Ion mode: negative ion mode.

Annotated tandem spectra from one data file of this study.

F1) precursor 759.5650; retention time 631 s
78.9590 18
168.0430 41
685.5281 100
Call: Likely formula C39H77N2O6P ([M+CH3COO]-, ion C41H80N2O8P-). Class: Sphingolipids. Estimated probability 0.97.
Annotated peaks: 685.5281 C38H74N2O6P-; 168.0430 C4H11NO4P-; 78.9590 O3P-

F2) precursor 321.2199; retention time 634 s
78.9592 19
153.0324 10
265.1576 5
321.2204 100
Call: Likely formula C16H35O4P ([M-H]-, ion C16H34O4P-). Class: Organic phosphoric acids and derivatives. Estimated probability 0.99.
Structure candidates for C16H35O4P [M-H]-, most likely first: butyl dodecyl hydrogen phosphate, CCCCCCCCCCCCOP(=O)(O)OCCCC: 0.35; not listed: 0.65
Annotated peaks: 321.2204 C16H34O4P- precursor; 265.1576 C12H26O4P-; 153.0324 C4H10O4P-; 78.9592 O3P-

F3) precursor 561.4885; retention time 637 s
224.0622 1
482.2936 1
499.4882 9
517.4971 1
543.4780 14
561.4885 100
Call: Tentative composition C36H65O4-. Class: Fatty Acyls. Estimated probability 0.77.
Annotated peaks: 561.4885 C36H65O4- precursor; 543.4780 C36H63O3-; 499.4882 C35H63O-

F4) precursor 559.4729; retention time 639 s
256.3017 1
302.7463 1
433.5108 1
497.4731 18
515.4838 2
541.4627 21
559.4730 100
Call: Tentative composition C36H63O4-. Estimated probability 0.83.
Annotated peaks: 559.4730 C36H63O4- precursor; 541.4627 C36H61O3-; 515.4838 C35H63O2-; 497.4731 C35H61O-

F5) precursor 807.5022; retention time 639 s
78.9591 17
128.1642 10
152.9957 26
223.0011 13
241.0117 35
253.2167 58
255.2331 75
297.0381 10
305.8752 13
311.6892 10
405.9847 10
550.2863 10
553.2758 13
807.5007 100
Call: PI 16:0_16:1, C41H77O13P, [M-H]-; phosphatidylinositol by its class-specific fragments. Double-bond positions are not determined.
Annotated peaks: 807.5007 C41H76O13P- precursor; 297.0381 C9H14O9P-; 255.2331 C16H31O2-; 253.2167 C16H29O2-; 241.0117 C6H10O8P-; 223.0011 C6H8O7P-; 152.9957 C3H6O5P-; 78.9591 O3P-

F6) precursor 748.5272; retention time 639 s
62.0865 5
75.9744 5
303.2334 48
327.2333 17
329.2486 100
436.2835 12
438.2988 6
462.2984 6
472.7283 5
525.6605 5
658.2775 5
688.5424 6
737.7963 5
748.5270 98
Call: Likely formula C43H76NO7P ([M-H]-, ion C43H75NO7P-). Class: Glycerophospholipids. Estimated probability 0.93.
Annotated peaks: 748.5270 C43H75NO7P- precursor; 462.2984 C23H45NO6P-; 438.2988 C21H45NO6P-; 436.2835 C21H43NO6P-; 329.2486 C22H33O2-; 327.2333 C22H31O2-; 303.2334 C20H31O2-

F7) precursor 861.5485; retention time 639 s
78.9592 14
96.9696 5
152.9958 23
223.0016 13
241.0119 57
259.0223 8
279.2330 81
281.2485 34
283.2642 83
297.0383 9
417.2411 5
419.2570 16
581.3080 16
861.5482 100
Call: Level 3: PI 36:2 | C45H83O13P | [M-H]-.
Annotated peaks: 861.5482 C45H82O13P- precursor; 581.3080 C27H50O11P-; 419.2570 C21H40O6P-; 417.2411 C21H38O6P-; 297.0383 C9H14O9P-; 283.2642 C18H35O2-; 281.2485 C18H33O2-; 279.2330 C18H31O2-; 259.0223 C6H12O9P-; 241.0119 C6H10O8P-; 223.0016 C6H8O7P-; 152.9958 C3H6O5P-; 96.9696 H2O4P-; 78.9592 O3P-

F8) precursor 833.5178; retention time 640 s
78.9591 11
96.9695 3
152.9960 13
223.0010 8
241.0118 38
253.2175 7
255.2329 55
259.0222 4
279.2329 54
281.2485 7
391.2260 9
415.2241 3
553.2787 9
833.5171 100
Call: PI 16:0_18:2, C43H79O13P, [M-H]-; phosphatidylinositol by its class-specific fragments.
Annotated peaks: 833.5171 C43H78O13P- precursor; 553.2787 C25H46O11P-; 391.2260 C19H36O6P-; 281.2485 C18H33O2-; 279.2329 C18H31O2-; 259.0222 C6H12O9P-; 255.2329 C16H31O2-; 253.2175 C16H29O2-; 241.0118 C6H10O8P-; 223.0010 C6H8O7P-; 152.9960 C3H6O5P-; 96.9695 H2O4P-; 78.9591 O3P-

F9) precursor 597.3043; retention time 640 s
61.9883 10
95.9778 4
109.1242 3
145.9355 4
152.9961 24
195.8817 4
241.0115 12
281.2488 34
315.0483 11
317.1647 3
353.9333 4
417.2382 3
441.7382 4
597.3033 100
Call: Lipid: LPI 18:1 (C27H51O12P, [M-H]-). Double-bond position and branching are not determined.
Annotated peaks: 597.3033 C27H50O12P- precursor; 315.0483 C9H16O10P-; 281.2488 C18H33O2-; 241.0115 C6H10O8P-; 152.9961 C3H6O5P-

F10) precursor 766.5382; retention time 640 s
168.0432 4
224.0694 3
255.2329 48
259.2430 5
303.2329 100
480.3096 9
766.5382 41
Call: The ion is C43H77NO8P-. Class: Glycerophospholipids. Estimated probability 1.00.
Annotated peaks: 766.5382 C43H77NO8P- precursor; 480.3096 C23H47NO7P-; 303.2329 C20H31O2-; 259.2430 C19H31-; 255.2329 C16H31O2-

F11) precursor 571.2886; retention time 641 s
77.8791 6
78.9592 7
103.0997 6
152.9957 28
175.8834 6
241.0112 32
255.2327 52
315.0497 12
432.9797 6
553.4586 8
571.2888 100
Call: Lipid: LPI 16:0 (C25H49O12P, [M-H]-).
Annotated peaks: 571.2888 C25H48O12P- precursor; 315.0497 C9H16O10P-; 255.2327 C16H31O2-; 241.0112 C6H10O8P-; 152.9957 C3H6O5P-; 78.9592 O3P-

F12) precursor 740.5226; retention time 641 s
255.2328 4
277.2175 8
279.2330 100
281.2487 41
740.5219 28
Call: Level 3: PE 18:1_18:2 | C41H76NO8P | [M-H]-.
Annotated peaks: 740.5219 C41H75NO8P- precursor; 281.2487 C18H33O2-; 279.2330 C18H31O2-; 277.2175 C18H29O2-

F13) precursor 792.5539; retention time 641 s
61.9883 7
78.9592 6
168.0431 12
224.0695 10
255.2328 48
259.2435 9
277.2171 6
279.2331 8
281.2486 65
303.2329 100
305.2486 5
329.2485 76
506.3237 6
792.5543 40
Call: The ion is C45H79NO8P-. Class: Glycerophospholipids. Estimated probability 0.96.
Annotated peaks: 792.5543 C45H79NO8P- precursor; 506.3237 C25H49NO7P-; 329.2485 C22H33O2-; 305.2486 C20H33O2-; 303.2329 C20H31O2-; 281.2486 C18H33O2-; 279.2331 C18H31O2-; 277.2171 C18H29O2-; 259.2435 C19H31-; 255.2328 C16H31O2-; 224.0695 C7H15NO5P-; 168.0431 C4H11NO4P-; 78.9592 O3P-

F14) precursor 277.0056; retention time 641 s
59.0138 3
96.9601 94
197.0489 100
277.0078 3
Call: Likely formula C6H14O8S2 ([M-H]-, ion C6H13O8S2-). Estimated probability 0.86.
Structure candidates for C6H14O8S2 [M-H]-, most likely first: 6-sulfooxyhexyl hydrogen sulfate, O=S(=O)(O)OCCCCCCOS(=O)(=O)O: 0.20; [3-methyl-2-(sulfooxymethyl)butyl] hydrogen sulfate, CC(C)C(COS(=O)(=O)O)COS(=O)(=O)O: 0.06; not listed: 0.74
Annotated peaks: 277.0078 C6H13O8S2- precursor; 197.0489 C6H13O5S-; 96.9601 HO4S-

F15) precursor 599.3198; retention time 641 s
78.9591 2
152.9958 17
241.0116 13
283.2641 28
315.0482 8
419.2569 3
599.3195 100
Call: Lipid: LPI 18:0 (C27H53O12P, [M-H]-). The spectrum gives chain length, not branching or attachment site.
Annotated peaks: 599.3195 C27H52O12P- precursor; 419.2569 C21H40O6P-; 315.0482 C9H16O10P-; 283.2641 C18H35O2-; 241.0116 C6H10O8P-; 152.9958 C3H6O5P-; 78.9591 O3P-

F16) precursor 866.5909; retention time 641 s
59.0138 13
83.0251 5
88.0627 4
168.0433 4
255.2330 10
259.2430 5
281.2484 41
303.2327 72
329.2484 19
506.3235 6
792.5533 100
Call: [M+CH3COO]- of PC 18:1_20:4, C46H82NO8P (rule-based lipid annotation).
Annotated peaks: 792.5533 C45H79NO8P-; 329.2484 C22H33O2-; 303.2327 C20H31O2-; 281.2484 C18H33O2-; 259.2430 C19H31-; 255.2330 C16H31O2-; 59.0138 C2H3O2-

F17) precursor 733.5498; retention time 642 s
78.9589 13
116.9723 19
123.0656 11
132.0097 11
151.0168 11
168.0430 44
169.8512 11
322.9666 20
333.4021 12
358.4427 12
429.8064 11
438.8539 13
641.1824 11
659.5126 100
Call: [M+CH3COO]- of SM 32:1;O2, C37H75N2O6P. Estimated probability 1.00.
Annotated peaks: 659.5126 C36H72N2O6P-; 168.0430 C4H11NO4P-; 151.0168 C4H8O4P-; 123.0656 C4H11O4-; 78.9589 O3P-

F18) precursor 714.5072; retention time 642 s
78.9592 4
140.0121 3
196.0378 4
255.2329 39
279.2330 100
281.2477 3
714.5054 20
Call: Head-group and chain ions give phosphatidylethanolamine: PE 16:0_18:2, C39H74NO8P, [M-H]-. Double-bond positions are not determined.
Annotated peaks: 714.5054 C39H73NO8P- precursor; 279.2330 C18H31O2-; 255.2329 C16H31O2-

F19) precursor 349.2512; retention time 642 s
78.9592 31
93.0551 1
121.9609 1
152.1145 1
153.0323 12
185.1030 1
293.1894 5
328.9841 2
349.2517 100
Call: Likely formula C18H39O4P ([M-H]-, ion C18H38O4P-). Class: Organic phosphoric acids and derivatives. Estimated probability 0.99.
Structure candidates for C18H39O4P [M-H]-, most likely first: butyl tetradecyl hydrogen phosphate, CCCCCCCCCCCCCCOP(=O)(O)OCCCC: 0.49; not listed: 0.51
Annotated peaks: 349.2517 C18H38O4P- precursor; 293.1894 C14H30O4P-; 153.0323 C4H10O4P-; 78.9592 O3P-

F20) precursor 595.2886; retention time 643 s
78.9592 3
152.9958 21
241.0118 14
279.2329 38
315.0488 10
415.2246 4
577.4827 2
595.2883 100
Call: Lipid: LPI 18:2 (C27H49O12P, [M-H]-).
Annotated peaks: 595.2883 C27H48O12P- precursor; 415.2246 C21H36O6P-; 315.0488 C9H16O10P-; 279.2329 C18H31O2-; 241.0118 C6H10O8P-; 152.9958 C3H6O5P-; 78.9592 O3P-

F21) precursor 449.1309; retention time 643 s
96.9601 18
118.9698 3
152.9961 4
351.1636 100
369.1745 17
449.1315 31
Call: Likely formula C19H30O8S2 ([M-H]-, ion C19H29O8S2-). Estimated probability 0.90.
Structure candidates for C19H30O8S2 [M-H]-, most likely first: androstenediol (3beta,17beta) disulfate, CC12CCC(OS(=O)(=O)O)CC1=CCC1C2CCC2(C)C(OS(=O)(=O)O)CCC12: 0.48; CC12CCC(O)C=C1CCC1C2CCC2(C)C(OS(=O)(=O)OS(=O)(=O)O)CCC12: 0.04; not listed: 0.48
Annotated peaks: 449.1315 C19H29O8S2- precursor; 369.1745 C19H29O5S-; 351.1636 C19H27O4S-; 96.9601 HO4S-

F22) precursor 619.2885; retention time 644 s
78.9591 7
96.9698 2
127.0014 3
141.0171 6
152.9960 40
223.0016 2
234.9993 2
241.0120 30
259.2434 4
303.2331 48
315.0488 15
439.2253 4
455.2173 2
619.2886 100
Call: Lipid: LPI 20:4 (C29H49O12P, [M-H]-). Double-bond position and branching are not determined.
Annotated peaks: 619.2886 C29H48O12P- precursor; 439.2253 C23H36O6P-; 315.0488 C9H16O10P-; 303.2331 C20H31O2-; 259.2434 C19H31-; 241.0120 C6H10O8P-; 223.0016 C6H8O7P-; 152.9960 C3H6O5P-; 96.9698 H2O4P-; 78.9591 O3P-

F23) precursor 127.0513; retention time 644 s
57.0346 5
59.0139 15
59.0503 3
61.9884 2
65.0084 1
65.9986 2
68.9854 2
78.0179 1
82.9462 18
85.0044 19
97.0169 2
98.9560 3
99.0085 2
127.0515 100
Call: The ion is C5H7N2O2-. Estimated probability 0.96.
Annotated peaks: 127.0515 C5H7N2O2- precursor; 85.0044 C2HN2O2-; 65.9986 C3NO-; 59.0503 C3H7O-; 59.0139 C2H3O2-; 57.0346 C3H5O-

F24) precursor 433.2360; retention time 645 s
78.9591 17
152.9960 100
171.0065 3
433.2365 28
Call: Likely formula C21H39O7P ([M-H]-, ion C21H38O7P-). Class: Glycerophospholipids. Estimated probability 1.00.
Annotated peaks: 433.2365 C21H38O7P- precursor; 152.9960 C3H6O5P-; 78.9591 O3P-

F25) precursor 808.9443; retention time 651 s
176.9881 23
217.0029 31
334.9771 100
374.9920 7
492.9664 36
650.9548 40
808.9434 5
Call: No confident match or formula.

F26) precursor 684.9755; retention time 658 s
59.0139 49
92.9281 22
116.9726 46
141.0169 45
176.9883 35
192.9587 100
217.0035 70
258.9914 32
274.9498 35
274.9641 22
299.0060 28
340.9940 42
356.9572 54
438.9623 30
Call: Unassigned.

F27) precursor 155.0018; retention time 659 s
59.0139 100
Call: Formula C3H8O5S ([M-H]-), rings plus double bonds: 0. No structure assigned.
Annotated peaks: 59.0139 C2H3O2-

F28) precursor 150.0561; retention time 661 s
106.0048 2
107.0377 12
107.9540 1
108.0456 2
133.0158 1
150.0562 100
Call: Likely formula C8H9NO2 ([M-H]-, ion C8H8NO2-). Estimated probability 0.98.
Structure candidates for C8H9NO2 [M-H]-, most likely first: Acetaminophen, CC(=O)Nc1ccc(O)cc1: 0.21; 2-Acetamidophenol, CC(=O)Nc1ccccc1O: 0.09; not listed: 0.70
Annotated peaks: 150.0562 C8H8NO2- precursor; 108.0456 C6H6NO-; 107.0377 C6H5NO-•

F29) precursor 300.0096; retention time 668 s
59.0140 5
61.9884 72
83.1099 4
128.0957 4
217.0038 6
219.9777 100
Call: No confident match or formula.

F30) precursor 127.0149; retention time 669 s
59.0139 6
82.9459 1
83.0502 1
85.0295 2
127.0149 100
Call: Likely formula C4H4N2O3 ([M-H]-, ion C4H3N2O3-). Estimated probability 0.90.
Annotated peaks: 127.0149 C4H3N2O3- precursor; 59.0139 C2H3O2-

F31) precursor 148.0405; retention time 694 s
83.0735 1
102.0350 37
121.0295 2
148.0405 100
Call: The ion is C8H6NO2-. Estimated probability 1.00.
Annotated peaks: 148.0405 C8H6NO2- precursor; 121.0295 C7H5O2-; 102.0350 C7H4N-

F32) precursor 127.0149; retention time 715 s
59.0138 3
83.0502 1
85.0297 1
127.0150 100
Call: Likely formula C4H4N2O3 ([M-H]-, ion C4H3N2O3-). Estimated probability 0.90.
Annotated peaks: 127.0150 C4H3N2O3- precursor; 59.0138 C2H3O2-
